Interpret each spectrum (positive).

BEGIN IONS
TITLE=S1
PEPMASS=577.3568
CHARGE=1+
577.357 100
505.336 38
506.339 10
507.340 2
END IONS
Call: C27H54NaO11+; most likely C27H54O11 as [M+Na]+. No structure assigned. Class: Organooxygen compounds. This ion alone may not settle the call. Observed at 327 s.

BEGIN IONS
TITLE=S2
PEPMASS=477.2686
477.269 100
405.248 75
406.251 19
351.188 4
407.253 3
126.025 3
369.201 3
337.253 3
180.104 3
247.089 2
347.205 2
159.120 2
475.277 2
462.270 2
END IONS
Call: No confident match or formula. Observed at 263 s.

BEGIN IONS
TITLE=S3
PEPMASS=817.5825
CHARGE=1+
355.265 100 C24H35O2+
373.276 62 C24H37O3+
356.269 28
374.279 19
337.255 11 C24H33O+
159.120 5
391.286 3
357.272 3
338.258 3
161.136 3
343.266 3
313.218 2
375.282 2
319.245 2
END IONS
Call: Best ion formula, uncertain: C48H81O10+. Observed at 303 s.
Ranked candidates for C24H40O5 [2M+H]+: cholic acid, CC(CCC(=O)O)C1CCC2C3C(O)CC4CC(O)CCC4(C)C3CC(O)C12C (0.30); other (0.70)

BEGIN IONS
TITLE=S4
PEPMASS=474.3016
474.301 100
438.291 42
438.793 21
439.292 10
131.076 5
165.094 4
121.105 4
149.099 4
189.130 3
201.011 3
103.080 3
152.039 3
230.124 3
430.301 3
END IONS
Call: Not annotated. Observed at 425 s.

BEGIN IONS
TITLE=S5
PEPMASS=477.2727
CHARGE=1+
187.148 100 C14H19+
120.085 43
116.075 33
263.142 28 C14H19N2O3+
215.143 27
188.151 13
86.101 6
264.145 5
142.127 5
101.075 4
121.088 4
407.226 4
216.146 3
143.122 3
END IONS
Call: C24H37N4O6+; most likely C24H36N4O6 as [M+H]+. No structure assigned. Class: Polypeptides. Observed at 224 s.
Ranked candidates for C24H36N4O6 [M+H]+: CCC(C)C(NC(=O)C(N)C(C)O)C(=O)NC(Cc1ccccc1)C(=O)N1CCCC1C(=O)O (in silico) (0.13); CC(C)CC(NC(=O)C(N)C(C)O)C(=O)NC(Cc1ccccc1)C(=O)N1CCCC1C(=O)O (in silico) (0.08); other (0.79)

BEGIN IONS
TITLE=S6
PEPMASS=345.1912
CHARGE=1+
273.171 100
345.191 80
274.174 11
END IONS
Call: C15H30NaO7+; most likely C15H30O7 as [M+Na]+. No structure assigned. Observed at 244 s.
Ranked candidates for C15H30O7 [M+Na]+: CC(O)COC(C)COC(C)COC(C)COCCC(=O)O (0.22); CC(O)COC(C)COC(C)COC(C)COC(C)C(=O)O (in silico) (0.12); CCCCOCCOCCOCCOCCOCCC(=O)O (0.07); other (0.59)

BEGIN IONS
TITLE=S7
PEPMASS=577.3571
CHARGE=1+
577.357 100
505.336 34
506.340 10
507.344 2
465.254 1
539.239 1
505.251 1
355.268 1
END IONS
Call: C27H54NaO11+; most likely C27H54O11 as [M+Na]+. No structure assigned. Class: Organooxygen compounds. This ion alone may not settle the call. Observed at 326 s.

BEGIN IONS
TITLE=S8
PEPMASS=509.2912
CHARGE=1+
509.290 100 C23H45N2O8S+ precursor
384.277 73 C21H38NO5+ loss of C2H7NO3S
126.025 37
385.281 26
259.194 21 C14H27O4+
85.033 20
330.176 16 C16H28NO4S+ loss of C7H17NO4
144.106 11
383.292 10 C21H39N2O4+ loss of C2H6O4S
297.209 10 C17H29O4+
348.186 9 C16H30NO5S+ loss of C7H15NO3
507.274 9
195.176 9 C13H23O+
177.166 9 C13H21+
END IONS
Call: C23H45N2O8S+; most likely C23H44N2O8S as [M+H]+. No structure assigned. Observed at 262 s.
Ranked candidates for C23H44N2O8S [M+H]+: C[N+](C)(C)CC(CC(=O)[O-])OC(=O)CCCCCCCCCCCCC(=O)NCCS(=O)(=O)O (in silico) (0.22); other (0.78)

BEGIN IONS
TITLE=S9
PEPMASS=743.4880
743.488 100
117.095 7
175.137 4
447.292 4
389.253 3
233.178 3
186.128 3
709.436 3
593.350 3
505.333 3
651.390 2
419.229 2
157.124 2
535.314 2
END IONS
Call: No annotation. Observed at 513 s.

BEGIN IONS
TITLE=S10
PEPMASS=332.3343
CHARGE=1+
240.272 100 C16H34N+ loss of C7H8
332.334 83 C23H42N+ precursor
91.058 68
241.280 12
92.061 9
177.172 5
95.089 4
END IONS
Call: Composition C23H42N+; not identified further. Class: Benzene and substituted derivatives. Observed at 429 s.

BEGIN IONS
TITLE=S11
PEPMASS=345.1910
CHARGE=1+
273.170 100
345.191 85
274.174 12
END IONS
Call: C15H30NaO7+; most likely C15H30O7 as [M+Na]+. No structure assigned. Observed at 245 s.
Ranked candidates for C15H30O7 [M+Na]+: CC(O)COC(C)COC(C)COC(C)COCCC(=O)O (0.22); CC(O)COC(C)COC(C)COC(C)COC(C)C(=O)O (in silico) (0.12); CCCCOCCOCCOCCOCCOCCC(=O)O (0.07); other (0.59)

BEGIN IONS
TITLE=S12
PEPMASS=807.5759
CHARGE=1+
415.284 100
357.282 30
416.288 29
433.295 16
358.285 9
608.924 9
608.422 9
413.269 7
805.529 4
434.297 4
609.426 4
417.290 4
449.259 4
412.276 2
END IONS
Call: Composition C48H80NaO8+; not identified further. Class: Steroids and steroid derivatives. Observed at 373 s.

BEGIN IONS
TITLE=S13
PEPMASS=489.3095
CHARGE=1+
233.168 100
345.148 67 C18H21N2O5+ loss of C8H20N2
120.085 58
349.143 48
138.095 37
168.069 37
261.163 34
182.085 26
346.149 19
116.074 17
86.101 17
289.121 17 C15H17N2O4+
229.160 15 C16H21O+
350.146 14
END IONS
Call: C26H41N4O5+; most likely C26H40N4O5 as [M+H]+. No structure assigned. Class: Polypeptides. Observed at 249 s.

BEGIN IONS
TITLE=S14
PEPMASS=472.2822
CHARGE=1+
236.132 100
206.121 84
472.282 62 C26H38N3O5+ precursor
137.063 25
235.147 20 C13H19N2O2+
237.134 19
307.206 17
277.194 16
455.257 16 C26H35N2O5+ loss of NH3
306.221 14
205.137 13 C12H17N2O+
207.124 13
294.219 11 C16H28N3O2+ loss of C10H10O3
324.231 10
END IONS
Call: C26H38N3O5+; most likely C26H37N3O5 as [M+H]+. No structure assigned. Class: Phenols. Observed at 209 s.
Ranked candidates for C26H37N3O5 [M+H]+: COc1cc(CCC(=O)NCCCN(CCCCN)C(=O)CCc2ccc(O)cc2)ccc1O (in silico) (0.12); COc1cc(CCC(=O)N(CCCCN)CCCNC(=O)CCc2ccc(O)cc2)ccc1O (in silico) (0.05); other (0.83)

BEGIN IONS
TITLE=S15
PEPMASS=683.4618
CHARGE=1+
683.463 100 C40H56FN8O+ precursor
117.095 11
447.294 9
505.337 8
389.252 8
563.378 8
679.465 8
175.137 7
621.420 7
432.272 6
490.316 6
461.293 6
667.423 5 C39H52FN8O+ loss of CH4
233.178 5
END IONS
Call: Level 4: C40H55FN8O | [M+H]+. Observed at 598 s.

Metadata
Sample origin: Mus musculus
Mass spectrometer: impact
Infection phase: post
Extract: 50% methanol
Latitude and longitude as deposited: 32.84 N, 117.26 W
Time: day 35 post-infection
Treatment: Trypanosoma cruzi infection (CL+Luc)
Material: feces
Health: Chagas disease (infected)
Method: LC-MS C18 positive ESI, maXis Impact
Repository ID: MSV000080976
